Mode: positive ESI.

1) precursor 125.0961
55.0183	14	C3H3O+ loss of C5H10
55.0547	77	C4H7+ loss of C4H6O
67.0546	16	C5H7+ loss of C3H6O
69.0702	23	C5H9+ loss of C3H4O
79.0544	27	C6H7+ loss of C2H6O
81.0700	41	C6H9+ loss of C2H4O
83.0492	14	C5H7O+ loss of C3H6
97.1012	42	C7H13+ loss of CO
107.0855	21	C8H11+ loss of H2O
125.0961	100	C8H13O+ (precursor)
Annotation?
The ion is C8H13O+. May be an in-source fragment. Estimated probability 1.00. RT 3.3 min.

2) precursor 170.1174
55.0547	30	C4H7+ loss of C5H9NO2
67.0546	30	C5H7+ loss of C4H9NO2
79.0544	39	C6H7+ loss of C3H9NO2
83.0856	57	C6H11+ loss of C3H5NO2
97.1011	100	C7H13+ loss of C2H3NO2
107.0855	85	C8H11+ loss of CH5NO2
124.1121	43	C8H14N+ loss of CH2O2
125.0960	81	C8H13O+ loss of CH3NO
135.0803	41	C9H11O+ loss of H2O + NH3
170.1177	66	C9H16NO2+ (precursor)
What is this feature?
The ion is C9H16NO2+. Estimated probability 1.00. RT 3.4 min.
Candidates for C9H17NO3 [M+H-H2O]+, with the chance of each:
  9-amino-9-oxononanoic acid, NC(=O)CCCCCCCC(=O)O: 10%
  something else: 90%

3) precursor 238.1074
57.0704	13	C4H9+ loss of C8H7NO4
85.0649	7	C5H9O+ loss of C7H7NO3
95.0602	7
112.0869	5
114.0662	14
126.0549	100	C6H8NO2+ loss of C6H8O2
170.0447	10	C7H8NO4+ loss of C5H8
192.1017	12	C11H14NO2+ loss of CH2O2
220.0968	8	C12H14NO3+ loss of H2O
238.1077	30	C12H16NO4+ (precursor)
Identity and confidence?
C12H16NO4+; most likely C12H15NO4 as [M+H]+. No structure assigned. Estimated probability 0.83. RT 3.4 min.
Candidates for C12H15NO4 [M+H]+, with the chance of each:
  CC1=CC(=O)C2(OC2C(=O)CC(C)C)C(=O)N1: 41%
  Fruit rot toxin A, CCC(C)C(=O)C1OC12C(=O)C=C(C)N=C2O: 14%
  Isoflavipucine, Cc1cc2c(c(O)n1)OC(C(=O)CC(C)C)O2: 8%
  something else: 37%

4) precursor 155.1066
55.0547	24	C4H7+ loss of C5H8O2
67.0546	62	C5H7+ loss of C4H8O2
71.0494	24	C4H7O+ loss of C5H8O
71.0858	42	C5H11+ loss of C4H4O2
72.9373	26
85.0285	32	C4H5O2+ loss of C5H10
95.0491	32	C6H7O+ loss of C3H8O
95.0855	100	C7H11+ loss of C2H4O2
109.1012	52	C8H13+ loss of CH2O2
113.9637	45
What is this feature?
The ion is C9H15O2+. Estimated probability 1.00. RT 3.3 min.
Candidates, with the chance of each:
  5-pentyl-3H-furan-2-one, CCCCCC1=CCC(=O)O1 as [M+H]+: 10%
  4-oxononanoic acid, CCCCCC(=O)CCC(=O)O as [M+H-H2O]+: 6%
  something else: 84%

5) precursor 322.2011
72.0810	16	C4H10N+
145.0286	4	C9H5O2+ loss of C9H23NO2
177.0546	33	C10H9O3+ loss of C8H19NO
234.1124	37	C13H16NO3+ loss of C5H12O
258.1858	4	C17H24NO+ loss of CH2O2 + H2O
276.1956	5	C17H26NO2+ loss of CH2O2
286.1803	11	C18H24NO2+ loss of 2 H2O
304.1904	44	C18H26NO3+ loss of H2O
305.1860	12
322.2015	100	C18H28NO4+ (precursor)
Which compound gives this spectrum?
Ion formula probably C18H28NO4+. Estimated probability 0.79. RT 3.2 min.

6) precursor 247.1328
95.0855	15	C7H11+ loss of C8H8O3
107.0855	28	C8H11+ loss of C7H8O3
123.0803	69	C8H11O+ loss of C7H8O2
133.0646	14	C9H9O+ loss of C6H10O2
151.0753	55	C9H11O2+ loss of C6H8O
159.1167	19	C12H15+ loss of C3H4O3
201.1272	41	C14H17O+ loss of CH2O2
219.1377	29	C14H19O2+ loss of CO
229.1219	28	C15H17O2+ loss of H2O
247.1327	100	C15H19O3+ (precursor)
Annotation?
The ion is C15H19O3+. Estimated probability 1.00. RT 3.4 min.

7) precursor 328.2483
86.0965	40	C5H12N+
153.1273	20	C10H17O+ loss of C8H17NO3
158.1174	22	C8H16NO2+ loss of C10H18O2
182.1535	15	C11H20NO+ loss of C7H14O3
225.1486	25	C13H21O3+ loss of C5H13NO
252.1952	44	C15H26NO2+ loss of C3H8O2
268.2282	14
270.2062	100	C15H28NO3+ loss of C3H6O
310.2381	38	C18H32NO3+ loss of H2O
328.2487	88	C18H34NO4+ (precursor)
What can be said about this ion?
The ion is C18H34NO4+. Estimated probability 0.99. RT 3.1 min.

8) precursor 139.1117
55.0547	21	C4H7+ loss of C5H8O
69.0702	45	C5H9+ loss of C4H6O
79.0544	24	C6H7+ loss of C3H8O
81.0700	36	C6H9+ loss of C3H6O
93.0698	60	C7H9+ loss of C2H6O
95.0855	43	C7H11+ loss of C2H4O
97.0648	25	C6H9O+ loss of C3H6
111.0804	22	C7H11O+ loss of C2H4
121.1011	41
139.1116	100	C9H15O+ (precursor)
Annotation?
The ion is C9H15O+. Estimated probability 1.00. RT 3.3 min.

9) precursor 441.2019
145.0282	22	C9H5O2+
177.0544	100	C10H9O3+
248.1278	4	C14H18NO3+ loss of C10H11NO3
265.1544	26	C14H21N2O3+ loss of C10H8O3
Annotation?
[M+H]+ of C24H28N2O6. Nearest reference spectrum Diferuloyl putrescine, COc1cc(C=CC(=O)NCCCCNC(=O)C=Cc2ccc(O)c(OC)c2)ccc1O; the fit is partial, so an isomer is as likely. Class: Benzenoids > Phenols. RT 3.4 min.

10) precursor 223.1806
70.0654	15	C4H8N+ loss of C9H15NO
72.0810	20	C4H10N+ loss of C9H13NO
95.0853	4	C7H11+ loss of C6H12N2O
107.0854	4	C8H11+ loss of C5H12N2O
154.1225	8	C9H16NO+ loss of C4H7N
159.1167	4	C12H15+ loss of CH8N2O
164.1069	5	C10H14NO+ loss of C3H9N
205.1711	5
206.1538	17	C13H20NO+ loss of NH3
223.1803	100	C13H23N2O+ (precursor)
What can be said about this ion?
C13H23N2O+; most likely C13H22N2O as [M+H]+. No structure assigned. Estimated probability 0.94. RT 3.3 min.

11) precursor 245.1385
55.0547	23	C4H7+ loss of C8H14O5
57.0339	16	C3H5O+ loss of C9H16O4
67.0545	13	C5H7+ loss of C7H14O5
83.0856	29	C6H11+ loss of C6H10O5
97.1011	91	C7H13+ loss of C5H8O5
107.0854	23	C8H11+ loss of C4H10O5
125.0960	100	C8H13O+ loss of C4H8O4
171.1016	15	C9H15O3+ loss of C3H6O2
189.1120	81	C9H17O4+ loss of C3H4O
245.1382	54	C12H21O5+ (precursor)
Identity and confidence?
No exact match. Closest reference: Diethyl 2-methyl-3-oxosuccinate, CCOC(=O)C(=O)C(C)C(=O)OCC ([M+H]+ 203.0914), shifted by +42.0470 (+C3H6). Ion C12H21O5+, neutral C12H20O5. Treat the relationship as a lead only. RT 3.1 min.

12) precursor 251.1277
109.1012	10	C8H13+ loss of C6H6O4
133.1011	9
141.1275	7
163.1118	9	C11H15O+ loss of C3H4O3
205.1224	48	C13H17O2+ loss of CH2O2
205.1697	8
215.1072	7	C14H15O2+ loss of 2 H2O
233.1171	13	C14H17O3+ loss of H2O
233.1734	10
251.1270	100	C14H19O4+ (precursor)
What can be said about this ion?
C14H19O4+; most likely C14H18O4 as [M+H]+. No structure assigned. Estimated probability 0.70. RT 3.2 min.

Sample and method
Source given for the study: environmental samples
Acquired on: Q Exactive
Preparation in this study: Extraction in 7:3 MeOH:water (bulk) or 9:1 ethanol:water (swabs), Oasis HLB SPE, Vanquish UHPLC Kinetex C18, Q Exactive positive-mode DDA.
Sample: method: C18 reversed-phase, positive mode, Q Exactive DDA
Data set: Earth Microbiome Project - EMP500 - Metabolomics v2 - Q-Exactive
